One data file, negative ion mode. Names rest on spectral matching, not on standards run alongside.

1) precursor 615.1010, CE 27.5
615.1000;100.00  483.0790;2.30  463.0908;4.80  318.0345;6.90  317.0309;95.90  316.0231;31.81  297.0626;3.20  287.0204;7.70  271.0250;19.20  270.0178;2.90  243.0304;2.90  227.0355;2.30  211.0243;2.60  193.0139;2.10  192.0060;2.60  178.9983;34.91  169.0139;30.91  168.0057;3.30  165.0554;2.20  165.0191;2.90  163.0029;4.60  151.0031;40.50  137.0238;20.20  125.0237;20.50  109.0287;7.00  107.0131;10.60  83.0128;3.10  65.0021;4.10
[M-H]- of Gallomyricitrin (C28H24O16); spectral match. CC1OC(Oc2c(-c3cc(O)c(O)c(O)c3)oc3cc(O)cc(O)c3c2=O)C(OC(=O)c2cc(O)c(O)c(O)c2)C(O)C1O Regioisomers cannot be ruled out by MS2. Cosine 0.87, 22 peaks.
Peak assignments: 109.0287 = C6H5O2- | 125.0237 = C6H5O3- | 137.0238 = C7H5O3- | 165.0191 = C8H5O4- | 169.0139 = C7H5O5- | 193.0139 = C9H5O5- | 227.0355 = C13H7O4- | 243.0304 = C13H7O5- | 316.0231 = C15H8O8-• | 317.0309 = C15H9O8- | 615.1000 = C28H23O16- (precursor)

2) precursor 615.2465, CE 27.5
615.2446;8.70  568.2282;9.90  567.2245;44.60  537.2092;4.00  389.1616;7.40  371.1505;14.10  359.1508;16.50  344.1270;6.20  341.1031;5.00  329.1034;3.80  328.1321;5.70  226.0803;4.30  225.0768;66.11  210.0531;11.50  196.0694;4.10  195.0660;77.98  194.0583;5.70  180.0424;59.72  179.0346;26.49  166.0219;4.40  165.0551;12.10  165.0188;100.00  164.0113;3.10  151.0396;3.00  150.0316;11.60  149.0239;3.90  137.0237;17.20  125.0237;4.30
C32H39O12-; most likely C32H40O12 as [M-H]-. No structure assigned. Estimated probability 0.99.
Ranked candidates for C32H40O12 [M-H]-: COc1cc(C(O)C(CO)Oc2c(OC)cc(C3Oc4c(OC)cc(CCCO)cc4C3CO)cc2OC)cc(OC)c1O (in silico), p=0.14 | none of these, p=0.86
Peak assignments: 125.0237 = C6H5O3- | 137.0237 = C7H5O3- | 150.0316 = C8H6O3-• | 165.0188 = C8H5O4- | 165.0551 = C9H9O3- | 179.0346 = C9H7O4- | 180.0424 = C9H8O4-• | 195.0660 = C10H11O4- | 210.0531 = C10H10O5-• | 225.0768 = C11H13O5- | 341.1031 = C19H17O6- | 359.1508 = C20H23O6- | 371.1505 = C21H23O6- | 389.1616 = C21H25O7- | 567.2245 = C31H35O10- | 615.2446 = C32H39O12- (precursor)

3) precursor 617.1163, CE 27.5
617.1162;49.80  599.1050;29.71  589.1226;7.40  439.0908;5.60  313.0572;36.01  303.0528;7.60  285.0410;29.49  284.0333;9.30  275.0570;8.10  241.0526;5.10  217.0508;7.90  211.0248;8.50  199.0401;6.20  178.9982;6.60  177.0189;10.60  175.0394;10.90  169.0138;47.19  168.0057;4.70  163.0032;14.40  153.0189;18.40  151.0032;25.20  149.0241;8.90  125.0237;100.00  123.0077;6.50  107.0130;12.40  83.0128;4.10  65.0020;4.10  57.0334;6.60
C28H25O16-; most likely C28H26O16 as [M-H]-. No structure assigned. Estimated probability 1.00.
Ranked candidates for C28H26O16 [M-H]-: O=C(OCC1OC(Oc2cc(O)c3c(c2)OC(c2ccc(O)c(O)c2)C(O)C3=O)C(O)C(O)C1O)c1cc(O)c(O)c(O)c1 (in silico), p=0.10 | none of these, p=0.90
Peak assignments: 125.0237 = C6H5O3- | 149.0241 = C8H5O3- | 153.0189 = C7H5O4- | 169.0138 = C7H5O5- | 175.0394 = C10H7O3- | 177.0189 = C9H5O4- | 199.0401 = C12H7O3- | 211.0248 = C9H7O6- | 217.0508 = C12H9O4- | 275.0570 = C14H11O6- | 285.0410 = C15H9O6- | 313.0572 = C13H13O9- | 589.1226 = C27H25O15- | 599.1050 = C28H23O15- | 617.1162 = C28H25O16- (precursor)

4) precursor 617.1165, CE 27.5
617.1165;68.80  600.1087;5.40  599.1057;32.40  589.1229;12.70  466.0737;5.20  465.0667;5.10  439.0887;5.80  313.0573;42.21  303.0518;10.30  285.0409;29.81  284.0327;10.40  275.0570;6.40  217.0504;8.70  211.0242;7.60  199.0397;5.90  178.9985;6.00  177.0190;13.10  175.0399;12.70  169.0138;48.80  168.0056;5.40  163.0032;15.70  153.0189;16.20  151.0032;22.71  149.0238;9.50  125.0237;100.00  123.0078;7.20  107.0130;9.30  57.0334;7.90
C28H25O16-; most likely C28H26O16 as [M-H]-. No structure assigned. Estimated probability 1.00.
Ranked candidates for C28H26O16 [M-H]-: O=C(OCC1OC(Oc2cc(O)c3c(c2)OC(c2ccc(O)c(O)c2)C(O)C3=O)C(O)C(O)C1O)c1cc(O)c(O)c(O)c1 (in silico), p=0.10 | none of these, p=0.90
Peak assignments: 125.0237 = C6H5O3- | 149.0238 = C8H5O3- | 153.0189 = C7H5O4- | 169.0138 = C7H5O5- | 175.0399 = C10H7O3- | 177.0190 = C9H5O4- | 199.0397 = C12H7O3- | 211.0242 = C9H7O6- | 217.0504 = C12H9O4- | 275.0570 = C14H11O6- | 284.0327 = C15H8O6-• | 285.0409 = C15H9O6- | 303.0518 = C15H11O7- | 313.0573 = C13H13O9- | 439.0887 = C19H19O12- | 465.0667 = C20H17O13- | 599.1057 = C28H23O15- | 617.1165 = C28H25O16- (precursor)

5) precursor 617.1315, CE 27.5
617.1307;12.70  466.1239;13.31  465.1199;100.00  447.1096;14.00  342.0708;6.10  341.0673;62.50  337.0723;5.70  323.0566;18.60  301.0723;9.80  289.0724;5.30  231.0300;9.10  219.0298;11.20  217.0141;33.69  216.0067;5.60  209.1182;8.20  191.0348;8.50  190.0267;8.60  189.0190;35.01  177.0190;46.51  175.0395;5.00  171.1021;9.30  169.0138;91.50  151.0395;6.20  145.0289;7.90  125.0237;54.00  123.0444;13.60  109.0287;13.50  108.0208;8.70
C32H25O13-; most likely C32H26O13 as [M-H]-. No structure assigned. Estimated probability 1.00.
Peak assignments: 109.0287 = C6H5O2- | 123.0444 = C7H7O2- | 125.0237 = C6H5O3- | 145.0289 = C9H5O2- | 151.0395 = C8H7O3- | 169.0138 = C7H5O5- | 175.0395 = C10H7O3- | 177.0190 = C9H5O4- | 191.0348 = C10H7O4- | 219.0298 = C11H7O5- | 231.0300 = C12H7O5- | 289.0724 = C15H13O6- | 301.0723 = C16H13O6- | 323.0566 = C18H11O6- | 337.0723 = C19H13O6- | 341.0673 = C18H13O7- | 447.1096 = C25H19O8- | 465.1199 = C25H21O9- | 617.1307 = C32H25O13- (precursor)

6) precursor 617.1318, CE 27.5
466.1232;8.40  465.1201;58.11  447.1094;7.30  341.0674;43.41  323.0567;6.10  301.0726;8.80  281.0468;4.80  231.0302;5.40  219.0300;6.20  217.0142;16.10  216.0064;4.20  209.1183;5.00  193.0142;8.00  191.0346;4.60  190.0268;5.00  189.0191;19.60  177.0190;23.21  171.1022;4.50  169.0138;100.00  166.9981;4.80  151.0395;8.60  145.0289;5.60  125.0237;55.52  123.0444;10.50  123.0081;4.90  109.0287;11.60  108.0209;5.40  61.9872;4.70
C32H25O13-; most likely C32H26O13 as [M-H]-. No structure assigned. Estimated probability 0.99.
Peak assignments: 109.0287 = C6H5O2- | 123.0444 = C7H7O2- | 125.0237 = C6H5O3- | 145.0289 = C9H5O2- | 151.0395 = C8H7O3- | 169.0138 = C7H5O5- | 177.0190 = C9H5O4- | 191.0346 = C10H7O4- | 193.0142 = C9H5O5- | 219.0300 = C11H7O5- | 231.0302 = C12H7O5- | 281.0468 = C16H9O5- | 301.0726 = C16H13O6- | 323.0567 = C18H11O6- | 341.0674 = C18H13O7- | 447.1094 = C25H19O8- | 465.1201 = C25H21O9-

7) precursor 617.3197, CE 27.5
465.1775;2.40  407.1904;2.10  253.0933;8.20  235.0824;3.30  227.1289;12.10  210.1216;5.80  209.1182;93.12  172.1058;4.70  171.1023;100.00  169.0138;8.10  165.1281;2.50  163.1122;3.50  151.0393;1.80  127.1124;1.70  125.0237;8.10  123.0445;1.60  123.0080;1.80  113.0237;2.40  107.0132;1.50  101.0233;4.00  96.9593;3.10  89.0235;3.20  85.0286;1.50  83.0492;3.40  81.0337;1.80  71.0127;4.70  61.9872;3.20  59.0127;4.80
C30H49O13-; most likely C30H50O13 as [M-H]-. No structure assigned. Class: Fatty Acyls. Estimated probability 0.90.
Peak assignments: 125.0237 = C6H5O3- | 169.0138 = C7H5O5- | 171.1023 = C9H15O3- | 209.1182 = C12H17O3- | 227.1289 = C12H19O4- | 253.0933 = C9H17O8-

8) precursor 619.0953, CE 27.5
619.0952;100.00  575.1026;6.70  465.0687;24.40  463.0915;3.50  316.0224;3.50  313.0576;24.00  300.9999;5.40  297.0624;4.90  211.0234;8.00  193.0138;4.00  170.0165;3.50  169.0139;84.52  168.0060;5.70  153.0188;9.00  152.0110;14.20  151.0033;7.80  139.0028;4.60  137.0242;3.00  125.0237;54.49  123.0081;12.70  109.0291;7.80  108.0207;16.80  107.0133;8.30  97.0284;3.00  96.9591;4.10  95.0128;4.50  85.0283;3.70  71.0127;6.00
C27H23O17-; most likely C27H24O17 as [M-H]-. No structure assigned. Estimated probability 0.99.
Ranked candidates for C27H24O17 [M-H]-: O=C(OCC1OC(Oc2ccc(O)c(C(=O)O)c2)C(OC(=O)c2cc(O)c(O)c(O)c2)C(O)C1O)c1cc(O)c(O)c(O)c1 (in silico), p=0.11 | O=C(OCC1OC(Oc2ccc(O)cc2C(=O)O)C(O)C(OC(=O)c2cc(O)c(O)c(O)c2)C1O)c1cc(O)c(O)c(O)c1, p=0.03 | none of these, p=0.86
Peak assignments: 109.0291 = C6H5O2- | 125.0237 = C6H5O3- | 152.0110 = C7H4O4-• | 153.0188 = C7H5O4- | 169.0139 = C7H5O5- | 193.0138 = C9H5O5- | 297.0624 = C13H13O8- | 313.0576 = C13H13O9- | 465.0687 = C20H17O13- | 619.0952 = C27H23O17- (precursor)

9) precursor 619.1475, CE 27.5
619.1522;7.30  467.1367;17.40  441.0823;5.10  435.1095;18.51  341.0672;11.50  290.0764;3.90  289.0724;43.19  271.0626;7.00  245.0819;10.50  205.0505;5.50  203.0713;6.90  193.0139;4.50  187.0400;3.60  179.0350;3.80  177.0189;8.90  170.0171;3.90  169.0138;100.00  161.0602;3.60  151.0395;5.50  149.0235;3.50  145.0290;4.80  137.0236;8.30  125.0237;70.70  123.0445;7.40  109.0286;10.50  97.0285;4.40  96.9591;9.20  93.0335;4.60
C32H27O13-; most likely C32H28O13 as [M-H]-. No structure assigned. Estimated probability 0.98.
Peak assignments: 109.0286 = C6H5O2- | 123.0445 = C7H7O2- | 125.0237 = C6H5O3- | 137.0236 = C7H5O3- | 145.0290 = C9H5O2- | 151.0395 = C8H7O3- | 169.0138 = C7H5O5- | 177.0189 = C9H5O4- | 193.0139 = C9H5O5- | 203.0713 = C12H11O3- | 205.0505 = C11H9O4- | 245.0819 = C14H13O4- | 289.0724 = C15H13O6- | 341.0672 = C18H13O7- | 435.1095 = C24H19O8- | 441.0823 = C22H17O10- | 467.1367 = C25H23O9- | 619.1522 = C32H27O13- (precursor)

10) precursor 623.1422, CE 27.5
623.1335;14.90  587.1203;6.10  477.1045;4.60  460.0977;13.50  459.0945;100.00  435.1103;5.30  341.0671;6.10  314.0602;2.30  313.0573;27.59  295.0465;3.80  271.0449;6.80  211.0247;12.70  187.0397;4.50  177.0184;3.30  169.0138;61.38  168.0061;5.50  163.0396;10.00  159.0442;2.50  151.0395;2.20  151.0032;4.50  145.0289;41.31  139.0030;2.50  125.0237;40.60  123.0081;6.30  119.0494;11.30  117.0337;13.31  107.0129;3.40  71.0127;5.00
C31H27O14-; most likely C31H28O14 as [M-H]-. No structure assigned. Class: Cinnamic acids and derivatives. Estimated probability 0.99.
Ranked candidates for C31H28O14 [M-H]-: O=C(C=Cc1ccc(O)cc1)OC1OC(COC(=O)c2cc(O)c(O)c(O)c2)C(O)C(O)C1OC(=O)C=Cc1ccc(O)cc1 (in silico), p=0.08 | O=C(C=Cc1ccc(O)cc1)OCC1OC(OC(=O)c2cc(O)c(O)c(O)c2)C(OC(=O)C=Cc2ccc(O)cc2)C(O)C1O, p=0.07 | none of these, p=0.85
Peak assignments: 117.0337 = C8H5O- | 119.0494 = C8H7O- | 125.0237 = C6H5O3- | 145.0289 = C9H5O2- | 163.0396 = C9H7O3- | 169.0138 = C7H5O5- | 187.0397 = C11H7O3- | 211.0247 = C9H7O6- | 313.0573 = C13H13O9- | 341.0671 = C18H13O7- | 435.1103 = C24H19O8- | 459.0945 = C22H19O11- | 477.1045 = C22H21O12- | 587.1203 = C31H23O12-

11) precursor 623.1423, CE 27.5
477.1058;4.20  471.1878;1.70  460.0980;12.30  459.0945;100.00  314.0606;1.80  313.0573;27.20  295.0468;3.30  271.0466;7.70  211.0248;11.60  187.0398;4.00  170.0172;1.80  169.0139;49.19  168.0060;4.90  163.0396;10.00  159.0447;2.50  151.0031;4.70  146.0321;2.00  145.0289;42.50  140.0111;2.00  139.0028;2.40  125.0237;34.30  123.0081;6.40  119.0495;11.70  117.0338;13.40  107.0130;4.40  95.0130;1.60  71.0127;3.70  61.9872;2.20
C31H27O14-; most likely C31H28O14 as [M-H]-. No structure assigned. Class: Cinnamic acids and derivatives. Estimated probability 0.99.
Ranked candidates for C31H28O14 [M-H]-: O=C(C=Cc1ccc(O)cc1)OC1OC(COC(=O)c2cc(O)c(O)c(O)c2)C(O)C(O)C1OC(=O)C=Cc1ccc(O)cc1 (in silico), p=0.08 | O=C(C=Cc1ccc(O)cc1)OCC1OC(OC(=O)c2cc(O)c(O)c(O)c2)C(OC(=O)C=Cc2ccc(O)cc2)C(O)C1O, p=0.07 | none of these, p=0.85
Peak assignments: 117.0338 = C8H5O- | 119.0495 = C8H7O- | 125.0237 = C6H5O3- | 145.0289 = C9H5O2- | 163.0396 = C9H7O3- | 169.0139 = C7H5O5- | 187.0398 = C11H7O3- | 211.0248 = C9H7O6- | 271.0466 = C11H11O8- | 313.0573 = C13H13O9- | 459.0945 = C22H19O11- | 477.1058 = C22H21O12-

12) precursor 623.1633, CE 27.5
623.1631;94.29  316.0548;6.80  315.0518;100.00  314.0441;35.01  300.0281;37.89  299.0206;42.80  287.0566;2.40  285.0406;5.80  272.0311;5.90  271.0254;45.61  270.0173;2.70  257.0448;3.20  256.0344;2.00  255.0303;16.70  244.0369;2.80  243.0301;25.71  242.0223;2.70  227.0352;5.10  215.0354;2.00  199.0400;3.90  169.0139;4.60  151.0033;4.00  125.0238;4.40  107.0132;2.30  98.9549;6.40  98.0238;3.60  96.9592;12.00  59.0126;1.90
isorhamnetin-3-O-rutinoside, C28H32O16, [M-H]-, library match (level 2). SMILES o1c(-c2ccc(O)c(OC)c2)c(OC2OC(COC3OC(C)C(O)C(O)C3O)C(O)C(O)C2O)c(=O)c2c(O)cc(O)cc12 Alternative with the same formula: COc1cc(-c2oc3cc(O)cc(O)c3c(=O)c2OCC2OC(OC3OC(C)C(O)C(O)C3O)C(O)C(O)C2O)ccc1O. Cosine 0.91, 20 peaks.
Peak assignments: 199.0400 = C12H7O3- | 215.0354 = C12H7O4- | 227.0352 = C13H7O4- | 243.0301 = C13H7O5- | 257.0448 = C14H9O5- | 285.0406 = C15H9O6- | 287.0566 = C15H11O6- | 300.0281 = C15H8O7-• | 314.0441 = C16H10O7-• | 315.0518 = C16H11O7- | 623.1631 = C28H31O16- (precursor)

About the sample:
Organism listed for the study: Vernicia fordii
MS platform: Q Exactive
Data set: Reference metabolome of Vernicia fordii, several tissues, redundant spectra removed
